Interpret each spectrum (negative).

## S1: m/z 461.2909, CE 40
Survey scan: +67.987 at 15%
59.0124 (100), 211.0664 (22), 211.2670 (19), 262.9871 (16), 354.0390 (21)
Unknown. Elutes at 2.1 min.

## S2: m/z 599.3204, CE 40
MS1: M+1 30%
72.9867 (4), 78.9577 (33), 152.9945 (39), 241.0125 (25, C6H10O8P-), 283.2642 (49, C18H35O2-), 382.3117 (6), 402.7411 (5), 599.3207 (100, C27H52O12P- precursor)
[M-H]- of LPI 18:0, C27H53O12P (rule-based lipid annotation). Elutes at 1.6 min.

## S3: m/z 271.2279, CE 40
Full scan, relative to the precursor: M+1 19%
63.0223 (2), 157.9160 (2), 197.1898 (2), 223.2091 (2), 225.2221 (62, C15H29O-), 271.2278 (100, C16H31O3- precursor)
Ion formula C16H31O3-; adduct and structure open. Elutes at 1.0 min.

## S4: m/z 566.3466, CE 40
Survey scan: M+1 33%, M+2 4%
63.0194 (5), 78.9580 (10, O3P-), 108.9660 (6), 142.1584 (7), 281.2485 (100, C18H33O2-), 301.7987 (12), 377.0615 (8), 506.3243 (71, C25H49NO7P-)
Level 3: LPC 18:1 | C26H52NO7P | [M+HCOO]-. Elutes at 1.8 min.

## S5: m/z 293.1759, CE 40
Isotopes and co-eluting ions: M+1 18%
96.9590 (29), 136.0886 (28, C9H12O-•), 192.1155 (36, C12H16O2-•), 193.1595 (68, C13H21O-), 220.1468 (39, C14H20O2-•), 221.1541 (100, C14H21O2-), 236.1046 (64, C13H16O4-•), 236.9429 (9), 249.1857 (14, C16H25O2-), 293.1765 (88, C17H25O4- precursor)
C17H25O4- fits the precursor and fragments; [M+CH3COO]- of C15H22O2. Structure not assigned. Elutes at 1.3 min.

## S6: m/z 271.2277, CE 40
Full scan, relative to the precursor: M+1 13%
82.9115 (13), 183.9689 (12), 225.2224 (59, C15H29O-), 271.2285 (100, C16H31O3- precursor)
Ion formula C16H31O3-; adduct and structure open. Elutes at 1.5 min.

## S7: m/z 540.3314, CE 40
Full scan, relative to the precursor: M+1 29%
136.8715 (18), 255.2320 (100, C16H31O2-), 301.7997 (20), 480.3096 (31, C23H47NO7P-)
[M+HCOO]- of LPC 16:0, C24H50NO7P. Elutes at 1.5 min.

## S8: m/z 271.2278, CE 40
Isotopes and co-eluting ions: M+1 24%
59.0126 (3), 223.2068 (3, C15H27O-), 225.2219 (59, C15H29O-), 253.2163 (2), 257.1526 (1), 271.2278 (100, C16H31O3- precursor)
Ion formula C16H31O3-; adduct and structure open. Elutes at 1.2 min.

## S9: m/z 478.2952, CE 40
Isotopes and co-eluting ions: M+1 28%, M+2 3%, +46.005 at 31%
78.9581 (4, O3P-), 214.0483 (3), 281.2484 (100, C18H33O2-), 478.2936 (11, C23H45NO7P- precursor)
lysophosphatidylethanolamine; LPE 18:1; C23H46NO7P; [M-H]-. Elutes at 1.7 min.

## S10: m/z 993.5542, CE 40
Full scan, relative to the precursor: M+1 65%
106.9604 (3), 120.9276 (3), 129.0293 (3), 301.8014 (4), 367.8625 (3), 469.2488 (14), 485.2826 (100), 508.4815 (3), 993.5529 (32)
Unassigned. Elutes at 1.1 min.

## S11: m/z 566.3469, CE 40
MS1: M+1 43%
57.9742 (6), 218.9919 (8, C3H8O9P-), 260.7497 (6), 281.2484 (100, C18H33O2-), 301.8011 (9), 322.8630 (8), 336.0875 (6), 505.7366 (7), 506.3263 (47)
LPC 18:1, C26H52NO7P, [M+HCOO]-; lysophosphatidylcholine by its class-specific fragments. Elutes at 1.6 min.

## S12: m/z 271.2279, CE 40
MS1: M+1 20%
83.8763 (2), 223.2070 (4, C15H27O-), 225.2219 (59, C15H29O-), 256.8261 (2), 271.2281 (100, C16H31O3- precursor)
Ion formula C16H31O3-; adduct and structure open. Class: Fatty Acyls. Elutes at 1.2 min.

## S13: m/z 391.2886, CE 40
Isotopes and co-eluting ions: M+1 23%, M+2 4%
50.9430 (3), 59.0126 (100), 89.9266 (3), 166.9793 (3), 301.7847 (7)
Unassigned. Elutes at 1.7 min.

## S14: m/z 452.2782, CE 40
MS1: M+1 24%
78.9578 (10), 140.0111 (7, C2H7NO4P-), 196.0374 (7, C5H11NO5P-), 255.2328 (100, C16H31O2-), 301.7818 (18), 452.2782 (24, C21H43NO7P- precursor)
LPE 16:0, C21H44NO7P, [M-H]-; lysophosphatidylethanolamine by its class-specific fragments. Elutes at 1.7 min.

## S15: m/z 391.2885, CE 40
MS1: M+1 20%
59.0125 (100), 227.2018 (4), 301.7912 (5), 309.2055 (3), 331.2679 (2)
Unassigned. Elutes at 1.9 min.

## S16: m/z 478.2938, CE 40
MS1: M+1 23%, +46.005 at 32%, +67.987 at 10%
78.9577 (15), 196.0367 (8), 281.2483 (100, C18H33O2-), 298.1715 (3), 301.7753 (8), 301.8116 (5), 362.7743 (4), 478.2927 (24, C23H45NO7P- precursor)
[M-H]- of LPE 18:1, C23H46NO7P (rule-based lipid annotation). Elutes at 1.8 min.

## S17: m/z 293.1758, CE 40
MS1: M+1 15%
71.0126 (9), 96.9588 (20), 123.0051 (6), 136.0886 (19, C9H12O-•), 177.0914 (5, C11H13O2-), 192.1143 (22), 193.1590 (45, C13H21O-), 205.1236 (7, C13H17O2-), 220.1463 (45, C14H20O2-•), 221.1542 (100, C14H21O2-), 236.1049 (53, C13H16O4-•), 249.1861 (17, C16H25O2-), 293.1767 (50, C17H25O4- precursor)
Precursor ion composition C17H25O4-; no structure assigned. Elutes at 1.9 min.

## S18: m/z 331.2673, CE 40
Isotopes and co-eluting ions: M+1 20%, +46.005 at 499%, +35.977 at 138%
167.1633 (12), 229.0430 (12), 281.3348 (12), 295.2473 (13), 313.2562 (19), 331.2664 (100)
Not annotated. Elutes at 2.1 min.

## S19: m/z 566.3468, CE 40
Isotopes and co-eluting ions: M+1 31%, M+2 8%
78.9579 (20), 94.0479 (6), 108.9403 (6), 224.0683 (6, C7H15NO5P-), 281.2484 (100, C18H33O2-), 301.8113 (11), 458.5447 (7), 506.3254 (83, C25H49NO7P-)
Lipid: LPC 18:1 (C26H52NO7P, [M+HCOO]-). Elutes at 1.8 min.

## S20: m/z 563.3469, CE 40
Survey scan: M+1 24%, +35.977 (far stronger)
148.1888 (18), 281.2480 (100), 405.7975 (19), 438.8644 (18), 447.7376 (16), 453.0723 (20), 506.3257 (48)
No confident match or formula. Elutes at 1.6 min.

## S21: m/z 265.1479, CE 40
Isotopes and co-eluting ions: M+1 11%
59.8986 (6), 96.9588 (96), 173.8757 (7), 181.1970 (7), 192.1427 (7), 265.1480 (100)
Unknown. Elutes at 1.3 min.

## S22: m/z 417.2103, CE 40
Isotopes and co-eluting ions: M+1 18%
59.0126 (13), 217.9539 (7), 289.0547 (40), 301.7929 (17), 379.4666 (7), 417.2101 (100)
No confident match or formula. Elutes at 1.4 min.

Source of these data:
Sample origin: Homo sapiens; Rickettsia parkeri
Acquired on: Thermo Q Exactive HF hybrid Orbitrap
This injection: treatment: Rickettsia parkeri infection; time: 4 days; material: A549 cells; strain: A549
Project: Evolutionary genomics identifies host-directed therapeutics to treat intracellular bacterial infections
